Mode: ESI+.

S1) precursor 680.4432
81.070 6 C6H9+
87.044 15 C4H7O2+
89.060 100 C4H9O2+
99.081 16 C6H11O+
113.096 5 C7H13O+
131.070 5 C6H11O3+
133.086 86 C6H13O3+
143.107 8 C8H15O2+
177.112 19 C8H17O4+
231.159 6 C12H23O4+
Interpretation: C30H66NO15+; most likely C30H62O15 as [M+NH4]+. No structure assigned. Likely class: Organooxygen compounds. tR 343 s.
Structure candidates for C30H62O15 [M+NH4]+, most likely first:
  CCC(COCCOCCOCCOCCO)(COCCOCCOCCOCCO)COCCOCCOCCOCCO (in silico), p=0.10
  OCCOCCOCCOCCOCCOCCOCCCCOCCOCCOCCOCCOCCOCCOCCO, p=0.04
  other, p=0.86

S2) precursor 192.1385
100.076 6 C5H10NO+ (C7H8 lost)
119.049 100 C8H7O+ (C4H11N lost)
135.080 8 C9H11O+ (C3H7N lost)
192.138 75 precursor
Interpretation: Ion formula C12H18NO+; adduct and structure open. Likely class: Benzene and substituted derivatives. tR 345 s.

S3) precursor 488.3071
81.070 10 C6H9+
87.044 9 C4H7O2+
89.060 59 C4H9O2+
99.080 33 C6H11O+
117.055 100 C5H9O3+
133.086 41 C6H13O3+
143.107 13 C8H15O2+
177.112 10 C8H17O4+
239.149 7 C10H23O6+
471.280 17 C21H43O11+ (NH3 lost)
Interpretation: C21H46NO11+; most likely C21H42O11 as [M+NH4]+. No structure assigned. tR 347 s.

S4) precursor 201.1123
79.054 6 C6H7+
81.070 9 C6H9+
95.086 18 C7H11+
105.070 21 C8H9+ (C2H8O4 lost)
123.080 96 C8H11O+ (C2H6O3 lost)
133.065 7 C9H9O+ (CH8O3 lost)
141.091 5 C8H13O2+ (C2H4O2 lost)
151.075 100 C9H11O2+ (CH6O2 lost)
169.086 4 C9H13O3+ (CH4O lost)
183.102 6 C10H15O3+ (H2O lost)
Interpretation: Ion formula C10H17O4+; adduct and structure open. tR 348 s.

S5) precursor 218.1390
95.086 6 C7H11+
105.070 9 C8H9+
123.080 44 C8H11O+ (C2H9NO3 lost)
141.091 4 C8H13O2+ (C2H7NO2 lost)
151.075 100 C9H11O2+ (CH9NO2 lost)
169.086 6 C9H13O3+ (CH7NO lost)
183.102 26 C10H15O3+ (H2O + NH3 lost)
187.097 6 C9H15O4+ (CH5N lost)
201.112 12 C10H17O4+ (NH3 lost)
Interpretation: Ion formula C10H20NO4+; adduct and structure open. tR 348 s.

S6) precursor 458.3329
75.044 14 C3H7O2+
89.060 23 C4H9O2+
103.075 15 C5H11O2+
115.075 17 C6H11O2+
117.055 100 C5H9O3+
117.091 11 C6H13O2+
131.070 25 C6H11O3+
133.086 31 C6H13O3+
173.117 16 C9H17O3+
191.128 15 C9H19O4+
Interpretation: C21H48NO9+; most likely C21H44O9 as [M+NH4]+. No structure assigned. tR 351 s.

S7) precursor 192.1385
100.076 6 C5H10NO+ (C7H8 lost)
119.049 100 C8H7O+ (C4H11N lost)
192.138 74 precursor
Interpretation: Ion formula C12H18NO+; adduct and structure open. Likely class: Benzene and substituted derivatives. tR 352 s.

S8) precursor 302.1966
137.133 26 C10H17+
165.091 49 C10H13O2+
175.148 20 C13H19+
193.086 24
203.143 64 C14H19O+ (CH9NO4 lost)
211.097 46
221.154 63 C14H21O2+ (CH7NO3 lost)
227.128 24 C12H19O4+ (C3H9NO lost)
249.149 65 C15H21O3+ (2 H2O + NH3 lost)
267.159 100 C15H23O4+ (H2O + NH3 lost)
Interpretation: C15H28NO5+; most likely C15H24O5 as [M+NH4]+. No structure assigned. tR 352 s.

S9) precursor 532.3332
81.070 10 C6H9+
87.044 11 C4H7O2+
89.060 63 C4H9O2+
99.081 32 C6H11O+
117.055 100 C5H9O3+
133.086 47 C6H13O3+
143.107 10 C8H15O2+
177.112 10 C8H17O4+
187.133 10 C10H19O3+
515.306 12 C23H47O12+ (NH3 lost)
Interpretation: C23H50NO12+; most likely C23H46O12 as [M+NH4]+. No structure assigned. tR 355 s.

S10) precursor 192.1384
100.076 6 C5H10NO+ (C7H8 lost)
119.049 100 C8H7O+ (C4H11N lost)
192.138 82 precursor
Interpretation: Ion formula C12H18NO+; adduct and structure open. Likely class: Benzene and substituted derivatives. tR 358 s.

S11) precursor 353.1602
187.112 46 C13H15O+
215.107 45 C14H15O2+
229.123 68 C15H17O2+
257.117 47 C16H17O3+ (C2H8O4 lost)
275.128 71 C16H19O4+ (C2H6O3 lost)
289.144 64 C17H21O4+ (CH2O2 + H2O lost)
307.154 47 C17H23O5+ (CH2O2 lost)
317.139 48 C18H21O5+ (2 H2O lost)
335.150 76 C18H23O6+ (H2O lost)
353.159 100 precursor
Interpretation: C18H25O7+; most likely C18H24O7 as [M+H]+. No structure assigned. tR 358 s.

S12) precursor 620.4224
87.044 12 C4H7O2+
89.060 100 C4H9O2+
101.060 8 C5H9O2+
103.075 12 C5H11O2+
117.055 4 C5H9O3+
133.086 62 C6H13O3+
147.102 12 C7H15O3+
177.112 17 C8H17O4+
191.128 6 C9H19O4+
Interpretation: C28H62NO13+; most likely C28H58O13 as [M+NH4]+. No structure assigned. Likely class: Organooxygen compounds. tR 359 s.

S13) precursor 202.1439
86.097 100 C5H12N+
128.107 76 C7H14NO+ (C3H6O2 lost)
160.133 25 C8H18NO2+ (C2H2O lost)
170.118 82 C9H16NO2+ (CH4O lost)
Interpretation: Ion formula C10H20NO3+; adduct and structure open. tR 359 s.

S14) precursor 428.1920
87.044 50 C4H7O2+
89.060 100 C4H9O2+
133.086 59 C6H13O3+
315.123 29 C18H19O5+
333.134 28 C18H21O6+ (C2H9NO3 lost)
347.149 28 C19H23O6+ (CH7NO3 lost)
365.159 25 C19H25O7+ (CH5NO2 lost)
375.140 26
393.151 51
411.163 24
Interpretation: C20H30NO9+; most likely C20H26O9 as [M+NH4]+. No structure assigned. tR 363 s.

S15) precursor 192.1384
100.076 6 C5H10NO+ (C7H8 lost)
119.049 100 C8H7O+ (C4H11N lost)
192.138 74 precursor
Interpretation: Ion formula C12H18NO+; adduct and structure open. Likely class: Benzene and substituted derivatives. tR 363 s.

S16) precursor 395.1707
229.122 57 C15H17O2+
257.118 48 C16H17O3+
271.133 66 C17H19O3+
289.143 44 C17H21O4+
299.128 54 C18H19O4+ (C2H8O4 lost)
317.139 68 C18H21O5+ (C2H6O3 lost)
331.154 57 C19H23O5+ (CH2O2 + H2O lost)
359.148 50 C20H23O6+ (2 H2O lost)
377.160 80 C20H25O7+ (H2O lost)
395.170 100 precursor
Interpretation: Ion formula C20H27O8+; adduct and structure open. tR 365 s.

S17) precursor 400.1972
287.129 54 C17H19O4+
305.139 60 C17H21O5+ (C2H9NO3 lost)
319.155 56 C18H23O5+ (CH7NO3 lost)
319.192 55
333.135 47
337.166 44 C18H25O6+ (CH5NO2 lost)
347.149 59 C19H23O6+ (2 H2O + NH3 lost)
347.187 56
365.160 100 C19H25O7+ (H2O + NH3 lost)
365.198 57
Interpretation: C19H30NO8+; most likely C19H26O8 as [M+NH4]+. No structure assigned. tR 366 s.

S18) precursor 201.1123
83.049 23 C5H7O+
95.086 6 C7H11+
101.060 100 C5H9O2+
111.044 77 C6H7O2+ (C4H10O2 lost)
123.080 14 C8H11O+ (C2H6O3 lost)
129.055 56 C6H9O3+ (C4H8O lost)
147.065 22 C6H11O4+ (C4H6 lost)
151.075 11 C9H11O2+ (CH6O2 lost)
183.102 5 C10H15O3+ (H2O lost)
201.112 6 precursor
Interpretation: Ion formula C10H17O4+; adduct and structure open. tR 367 s.

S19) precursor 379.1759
227.107 36 C15H15O2+
241.123 34 C16H17O2+
255.138 44 C17H19O2+
297.149 33 C19H21O3+ (CH6O4 lost)
301.144 40 C18H21O4+ (C2H6O3 lost)
315.159 60 C19H23O4+ (CH2O2 + H2O lost)
333.170 33 C19H25O5+ (CH2O2 lost)
343.155 40 C20H23O5+ (2 H2O lost)
361.165 70 C20H25O6+ (H2O lost)
379.176 100 precursor
Interpretation: C20H27O7+; most likely C20H26O7 as [M+H]+. No structure assigned. tR 367 s.

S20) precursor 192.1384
100.076 6 C5H10NO+ (C7H8 lost)
119.049 100 C8H7O+ (C4H11N lost)
192.138 74 precursor
Interpretation: Ion formula C12H18NO+; adduct and structure open. Likely class: Benzene and substituted derivatives. tR 370 s.

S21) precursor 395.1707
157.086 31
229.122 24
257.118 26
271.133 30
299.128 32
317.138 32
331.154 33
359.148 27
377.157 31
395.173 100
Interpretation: No annotation. tR 373 s.

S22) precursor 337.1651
217.122 37 C14H17O2+
231.138 38 C15H19O2+
241.122 36 C16H17O2+ (C2H8O4 lost)
245.154 39 C16H21O2+ (C2H4O4 lost)
259.133 44 C16H19O3+ (C2H6O3 lost)
273.149 59 C17H21O3+ (CH2O2 + H2O lost)
291.160 43 C17H23O4+ (CH2O2 lost)
301.144 50 C18H21O4+ (2 H2O lost)
319.155 74 C18H23O5+ (H2O lost)
337.165 100 precursor
Interpretation: Ion formula C18H25O6+; adduct and structure open. tR 373 s.

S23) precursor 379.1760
157.101 37 C12H13+
241.123 37 C16H17O2+
255.138 55 C17H19O2+
287.164 39 C18H23O3+ (C2H4O4 lost)
301.144 54 C18H21O4+ (C2H6O3 lost)
315.159 48 C19H23O4+ (CH2O2 + H2O lost)
333.170 39 C19H25O5+ (CH2O2 lost)
343.154 47 C20H23O5+ (2 H2O lost)
361.165 65 C20H25O6+ (H2O lost)
379.176 100 precursor
Interpretation: C20H27O7+; most likely C20H26O7 as [M+H]+. No structure assigned. tR 373 s.

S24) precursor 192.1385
100.076 6 C5H10NO+ (C7H8 lost)
119.049 100 C8H7O+ (C4H11N lost)
192.138 74 precursor
Interpretation: Ion formula C12H18NO+; adduct and structure open. Likely class: Benzene and substituted derivatives. tR 376 s.

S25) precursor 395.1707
229.123 48 C15H17O2+
243.139 47 C16H19O2+
257.117 46 C16H17O3+
271.133 61 C17H19O3+
285.149 46 C18H21O3+
299.129 55 C18H19O4+ (C2H8O4 lost)
317.139 61 C18H21O5+ (C2H6O3 lost)
331.155 66 C19H23O5+ (CH2O2 + H2O lost)
377.158 73 C20H25O7+ (H2O lost)
395.170 100 precursor
Interpretation: C20H27O8+; most likely C20H26O8 as [M+H]+. No structure assigned. tR 380 s.

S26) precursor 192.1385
100.076 6 C5H10NO+ (C7H8 lost)
119.049 100 C8H7O+ (C4H11N lost)
192.138 73 precursor
Interpretation: Ion formula C12H18NO+; adduct and structure open. Likely class: Benzene and substituted derivatives. tR 382 s.

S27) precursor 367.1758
117.055 99 C5H9O3+
117.091 100 C6H13O2+
215.107 39 C14H15O2+
229.123 42 C15H17O2+
243.138 42 C16H19O2+
289.144 43 C17H21O4+ (C2H6O3 lost)
303.159 47 C18H23O4+ (CH2O2 + H2O lost)
331.154 43 C19H23O5+ (2 H2O lost)
349.165 58 C19H25O6+ (H2O lost)
367.175 63 precursor
Interpretation: C19H27O7+; most likely C19H26O7 as [M+H]+. No structure assigned. tR 382 s.

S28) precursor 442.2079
287.128 48
301.143 51 C18H21O4+
329.139 83 C19H21O5+
347.149 60 C19H23O6+ (C2H9NO3 lost)
361.165 67 C20H25O6+ (CH7NO3 lost)
375.144 75 C20H23O7+ (CH9NO2 lost)
379.177 54
389.157 76
407.169 100 C21H27O8+ (H2O + NH3 lost)
425.182 49
Interpretation: C21H32NO9+; most likely C21H28O9 as [M+NH4]+. No structure assigned. tR 383 s.

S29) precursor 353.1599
187.112 57 C13H15O+
215.107 57 C14H15O2+
229.122 66 C15H17O2+
247.133 49 C15H19O3+
257.117 52 C16H17O3+ (C2H8O4 lost)
275.128 74 C16H19O4+ (C2H6O3 lost)
289.144 63 C17H21O4+ (CH2O2 + H2O lost)
307.154 54 C17H23O5+ (CH2O2 lost)
335.149 80 C18H23O6+ (H2O lost)
353.159 100 precursor
Interpretation: C18H25O7+; most likely C18H24O7 as [M+H]+. No structure assigned. tR 383 s.

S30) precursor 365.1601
227.107 38 C15H15O2+
255.138 37 C17H19O2+
259.133 36 C16H19O3+
287.128 52 C17H19O4+ (C2H6O3 lost)
301.144 51 C18H21O4+ (CH2O2 + H2O lost)
329.138 38 C19H21O5+ (2 H2O lost)
329.175 35
347.149 52 C19H23O6+ (H2O lost)
347.188 50
365.159 100 precursor
Interpretation: Ion formula C19H25O7+; adduct and structure open. tR 386 s.

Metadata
Source given for the study: environmental samples
Mass spectrometer: Q Exactive
Preparation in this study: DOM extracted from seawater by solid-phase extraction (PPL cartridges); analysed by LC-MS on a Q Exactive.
Setting: coral reef
Method: Q Exactive LC-MS
Extract: solid-phase extraction (PPL)
Material: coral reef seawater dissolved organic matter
Project: DOM - Curacao Coral Reef
